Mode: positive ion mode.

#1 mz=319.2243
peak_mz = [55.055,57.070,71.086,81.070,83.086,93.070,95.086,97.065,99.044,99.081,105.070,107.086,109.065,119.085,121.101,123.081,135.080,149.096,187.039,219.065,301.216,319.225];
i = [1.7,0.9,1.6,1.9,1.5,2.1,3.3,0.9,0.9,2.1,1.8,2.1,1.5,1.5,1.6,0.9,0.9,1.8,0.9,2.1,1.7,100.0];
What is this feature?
Ion formula C18H32NaO3+; adduct and structure open. Another ion of the same compound would help confirm this. RT 309 s.

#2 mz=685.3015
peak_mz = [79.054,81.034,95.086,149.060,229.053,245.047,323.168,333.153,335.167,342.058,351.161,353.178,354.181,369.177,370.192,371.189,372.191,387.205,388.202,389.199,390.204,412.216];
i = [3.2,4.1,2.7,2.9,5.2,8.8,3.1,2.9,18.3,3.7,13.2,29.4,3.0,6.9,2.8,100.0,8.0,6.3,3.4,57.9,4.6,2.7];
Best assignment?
Unknown. RT 351 s.

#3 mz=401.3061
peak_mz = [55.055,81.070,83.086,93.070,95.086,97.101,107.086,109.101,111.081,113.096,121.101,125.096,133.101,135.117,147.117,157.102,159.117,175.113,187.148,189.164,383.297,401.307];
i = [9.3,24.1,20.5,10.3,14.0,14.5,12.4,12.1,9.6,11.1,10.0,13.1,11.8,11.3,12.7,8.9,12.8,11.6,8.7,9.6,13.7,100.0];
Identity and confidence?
Peaks explained: 97.101 C7H13+, 83.086 C6H11+, 81.070 C6H9+. Best ion formula, uncertain: C26H41O3+. RT 381 s.
Structure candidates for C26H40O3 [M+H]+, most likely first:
- Inecalcitol, CC(CC#CC(C)(C)O)C1CCC2C(=CC=C3CC(O)CC(O)C3)CCCC21C, p=21%
- CCC(=O)CCC(C)C1CCC2C3C(=O)C=C4CC(O)CCC4(C)C3CCC12C (in silico), p=5%
- CC(=O)C(C)CC(C)C1CCC2C3C(=O)CC4CC(=O)CCC4(C)C3CCC12C, p=5%
- CC=C1C(=O)C2C(CCC3(C)C(C(C)CCC=O)CCC23)C2(C)CCC(O)CC12, p=4%
- other, p=65%

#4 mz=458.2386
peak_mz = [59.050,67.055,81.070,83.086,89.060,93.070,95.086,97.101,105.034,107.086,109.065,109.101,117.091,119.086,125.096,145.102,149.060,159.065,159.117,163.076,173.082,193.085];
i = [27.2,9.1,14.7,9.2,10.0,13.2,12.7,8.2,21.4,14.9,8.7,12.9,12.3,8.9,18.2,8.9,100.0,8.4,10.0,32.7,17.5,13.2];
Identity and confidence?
C22H36NO9+; most likely C22H32O9 as [M+NH4]+. No structure assigned. Class: Benzene and substituted derivatives. RT 305 s.

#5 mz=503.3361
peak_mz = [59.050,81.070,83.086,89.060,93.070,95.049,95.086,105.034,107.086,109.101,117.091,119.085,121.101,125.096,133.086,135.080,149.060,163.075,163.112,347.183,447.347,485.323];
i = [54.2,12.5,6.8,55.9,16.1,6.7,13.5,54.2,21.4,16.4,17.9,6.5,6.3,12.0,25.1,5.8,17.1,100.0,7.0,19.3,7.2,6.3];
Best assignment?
Best ion formula, uncertain: C30H47O6+. RT 363 s.

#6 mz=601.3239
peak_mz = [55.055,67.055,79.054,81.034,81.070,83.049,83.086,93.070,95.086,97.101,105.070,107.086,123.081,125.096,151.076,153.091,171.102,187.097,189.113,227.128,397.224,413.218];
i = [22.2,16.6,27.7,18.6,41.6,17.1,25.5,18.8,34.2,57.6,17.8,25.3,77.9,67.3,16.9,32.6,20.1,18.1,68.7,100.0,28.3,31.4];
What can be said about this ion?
C30H49O12+; most likely C30H48O12 as [M+H]+. No structure assigned. RT 327 s.

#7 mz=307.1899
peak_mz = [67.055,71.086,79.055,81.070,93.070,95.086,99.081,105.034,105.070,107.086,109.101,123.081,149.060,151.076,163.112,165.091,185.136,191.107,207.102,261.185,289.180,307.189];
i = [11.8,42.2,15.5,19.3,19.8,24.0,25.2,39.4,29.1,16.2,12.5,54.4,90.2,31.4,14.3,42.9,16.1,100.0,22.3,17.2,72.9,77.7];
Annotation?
No confident match or formula. RT 306 s.

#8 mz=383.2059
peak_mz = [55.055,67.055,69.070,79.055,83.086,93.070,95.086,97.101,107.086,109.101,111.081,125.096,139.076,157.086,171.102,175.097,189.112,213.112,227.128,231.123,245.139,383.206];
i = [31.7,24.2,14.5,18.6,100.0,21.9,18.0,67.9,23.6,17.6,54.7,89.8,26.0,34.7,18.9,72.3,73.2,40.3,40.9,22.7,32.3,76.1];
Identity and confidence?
Formula only (level 4): ion C20H31O7+; adduct uncertain. RT 323 s.

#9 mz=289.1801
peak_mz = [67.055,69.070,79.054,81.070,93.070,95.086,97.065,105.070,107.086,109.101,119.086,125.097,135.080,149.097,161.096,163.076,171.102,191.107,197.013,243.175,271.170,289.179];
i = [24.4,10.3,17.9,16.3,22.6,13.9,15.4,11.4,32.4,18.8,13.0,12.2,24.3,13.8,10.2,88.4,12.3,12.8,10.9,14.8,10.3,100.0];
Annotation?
Ion formula C18H25O3+; adduct and structure open. RT 303 s.

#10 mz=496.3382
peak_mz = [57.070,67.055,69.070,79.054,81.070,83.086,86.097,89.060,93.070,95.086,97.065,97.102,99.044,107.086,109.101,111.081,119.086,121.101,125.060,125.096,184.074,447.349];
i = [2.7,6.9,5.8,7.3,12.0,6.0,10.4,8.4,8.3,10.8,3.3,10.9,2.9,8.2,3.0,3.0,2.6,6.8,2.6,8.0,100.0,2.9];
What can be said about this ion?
Peaks explained: 184.074 C5H15NO4P+, 81.070 C6H9+. Ion formula C24H51NO7P+; adduct and structure open. Class: Glycerophospholipids. RT 370 s.

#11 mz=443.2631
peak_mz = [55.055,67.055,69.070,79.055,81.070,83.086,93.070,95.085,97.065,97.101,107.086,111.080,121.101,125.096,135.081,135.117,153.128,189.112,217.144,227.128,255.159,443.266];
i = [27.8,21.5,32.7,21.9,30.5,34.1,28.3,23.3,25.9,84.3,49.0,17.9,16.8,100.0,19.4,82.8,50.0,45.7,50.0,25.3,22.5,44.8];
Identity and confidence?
Fragment formulas: 153.128 C10H17O+, 135.117 C10H15+, 125.096 C8H13O+, 97.101 C7H13+. Ion formula C23H39O8+; adduct and structure open. RT 308 s.

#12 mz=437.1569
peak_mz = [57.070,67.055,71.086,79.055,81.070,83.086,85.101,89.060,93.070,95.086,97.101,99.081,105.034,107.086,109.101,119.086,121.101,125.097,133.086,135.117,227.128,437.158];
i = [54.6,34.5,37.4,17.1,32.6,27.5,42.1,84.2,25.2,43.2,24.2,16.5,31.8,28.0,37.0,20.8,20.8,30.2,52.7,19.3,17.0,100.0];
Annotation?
C23H26NaO7+; most likely C23H26O7 as [M+Na]+. No structure assigned. RT 381 s.

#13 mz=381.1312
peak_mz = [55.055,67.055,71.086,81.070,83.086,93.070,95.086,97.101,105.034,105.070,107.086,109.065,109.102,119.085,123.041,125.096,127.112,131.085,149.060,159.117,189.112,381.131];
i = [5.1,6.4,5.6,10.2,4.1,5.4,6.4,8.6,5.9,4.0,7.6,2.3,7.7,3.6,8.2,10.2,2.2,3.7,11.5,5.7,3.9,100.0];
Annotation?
Fragments: 149.060 C9H9O2+, 125.096 C8H13O+, 97.101 C7H13+, 81.070 C6H9+. Best ion formula, uncertain: C20H22NaO6+. RT 357 s.

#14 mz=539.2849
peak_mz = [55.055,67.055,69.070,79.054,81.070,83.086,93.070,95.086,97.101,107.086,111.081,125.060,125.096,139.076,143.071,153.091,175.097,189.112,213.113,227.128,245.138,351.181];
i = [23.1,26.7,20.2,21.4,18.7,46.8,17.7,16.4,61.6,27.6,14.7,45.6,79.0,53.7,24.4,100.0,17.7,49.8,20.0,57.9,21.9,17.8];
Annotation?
Peaks explained: 153.091 C9H13O2+, 125.096 C8H13O+, 97.101 C7H13+. Ion formula C28H43O10+; adduct and structure open. RT 312 s.

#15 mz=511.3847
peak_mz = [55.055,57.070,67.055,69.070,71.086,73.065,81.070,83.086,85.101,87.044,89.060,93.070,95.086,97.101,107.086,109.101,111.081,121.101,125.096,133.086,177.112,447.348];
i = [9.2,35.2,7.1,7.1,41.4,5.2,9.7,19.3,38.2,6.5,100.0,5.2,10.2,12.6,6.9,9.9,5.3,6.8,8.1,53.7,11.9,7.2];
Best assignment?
C26H55O9+; most likely C26H54O9 as [M+H]+. No structure assigned. Class: Organooxygen compounds. RT 366 s.
Structure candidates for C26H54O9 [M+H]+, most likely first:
- CCCCCCCCCCOCCOCCOCCOCCOCCOCCOCCOCCO, p=43%
- other, p=57%

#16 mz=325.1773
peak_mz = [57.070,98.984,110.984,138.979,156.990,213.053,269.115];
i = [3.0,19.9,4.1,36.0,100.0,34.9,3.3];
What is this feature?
Fragment formulas: 213.053 C6H14O6P+, 156.990 C2H6O6P+, 138.979 C2H4O5P+. C14H30O6P+; most likely C14H29O6P as [M+H]+. No structure assigned. Class: Organic phosphonic acids and derivatives. RT 378 s.

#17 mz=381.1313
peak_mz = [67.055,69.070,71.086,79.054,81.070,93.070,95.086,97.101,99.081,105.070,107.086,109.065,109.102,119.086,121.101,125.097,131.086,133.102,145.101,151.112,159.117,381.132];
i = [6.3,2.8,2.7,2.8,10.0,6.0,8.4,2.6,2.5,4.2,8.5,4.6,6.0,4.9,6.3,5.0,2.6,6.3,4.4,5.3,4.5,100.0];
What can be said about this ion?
Assigned ions: 107.086 C8H11+, 95.086 C7H11+, 81.070 C6H9+. Level 3: related to the [M+Na]+ ion of Gibberellin A4&A7, C=C1CC23CC1CCC2C12C=CC(O)C(C)(C(=O)O1)C2C3C(=O)O, with +CO (+27.9949 Da). Formula C20H22O6, [M+Na]+. Treat the relationship as a lead only. RT 325 s.

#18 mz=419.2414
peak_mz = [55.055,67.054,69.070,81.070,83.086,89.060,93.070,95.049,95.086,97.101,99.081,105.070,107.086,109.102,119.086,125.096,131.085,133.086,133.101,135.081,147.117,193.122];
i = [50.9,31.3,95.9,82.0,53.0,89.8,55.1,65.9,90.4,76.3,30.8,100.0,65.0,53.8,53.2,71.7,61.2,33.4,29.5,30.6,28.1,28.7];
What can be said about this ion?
Fragment formulas: 105.070 C8H9+, 69.070 C5H9+. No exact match. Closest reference: 5-(4-acetyloxy-3-hydroxy-2,5,5,8a-tetramethyl-3,4,4a,6,7,8-hexahydronaphthalen-1-yl)-3-methylpentanoic acid, CC(=O)OC1C(O)C(C)=C(CCC(C)CC(=O)O)C2(C)CCCC(C)(C)C12 ([M+Na]+ 403.2455), shifted by +15.9949 (+O). Ion C22H36NaO6+, neutral C22H36O6. Treat the relationship as a lead only. RT 336 s.

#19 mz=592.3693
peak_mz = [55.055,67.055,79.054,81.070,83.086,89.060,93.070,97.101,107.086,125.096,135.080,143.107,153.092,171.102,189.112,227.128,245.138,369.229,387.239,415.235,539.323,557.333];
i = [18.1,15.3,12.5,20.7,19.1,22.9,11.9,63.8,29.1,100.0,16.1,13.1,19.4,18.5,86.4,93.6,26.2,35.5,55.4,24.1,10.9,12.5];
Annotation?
Peaks explained: 227.128 C12H19O4+, 189.112 C9H17O4+, 125.096 C8H13O+. C29H54NO11+; most likely C29H50O11 as [M+NH4]+. No structure assigned. RT 329 s.

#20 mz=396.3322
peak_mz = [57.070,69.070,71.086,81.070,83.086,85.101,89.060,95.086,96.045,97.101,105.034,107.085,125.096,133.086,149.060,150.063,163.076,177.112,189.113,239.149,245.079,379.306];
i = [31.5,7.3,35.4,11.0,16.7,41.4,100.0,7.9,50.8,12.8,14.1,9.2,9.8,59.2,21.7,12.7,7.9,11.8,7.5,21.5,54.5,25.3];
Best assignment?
Ion formula C20H46NO6+; adduct and structure open. Class: Organooxygen compounds. RT 365 s.

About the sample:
Organism: Homo sapiens
MS platform: Q Exactive
Preparation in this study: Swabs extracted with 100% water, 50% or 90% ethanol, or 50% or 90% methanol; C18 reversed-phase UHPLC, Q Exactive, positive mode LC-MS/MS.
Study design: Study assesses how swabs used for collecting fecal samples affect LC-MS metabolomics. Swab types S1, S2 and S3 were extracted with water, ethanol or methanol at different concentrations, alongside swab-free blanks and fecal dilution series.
Swab type: S2
Extract: 90% methanol
Method: C18 RP-UHPLC Q Exactive positive
Material: feces
Title: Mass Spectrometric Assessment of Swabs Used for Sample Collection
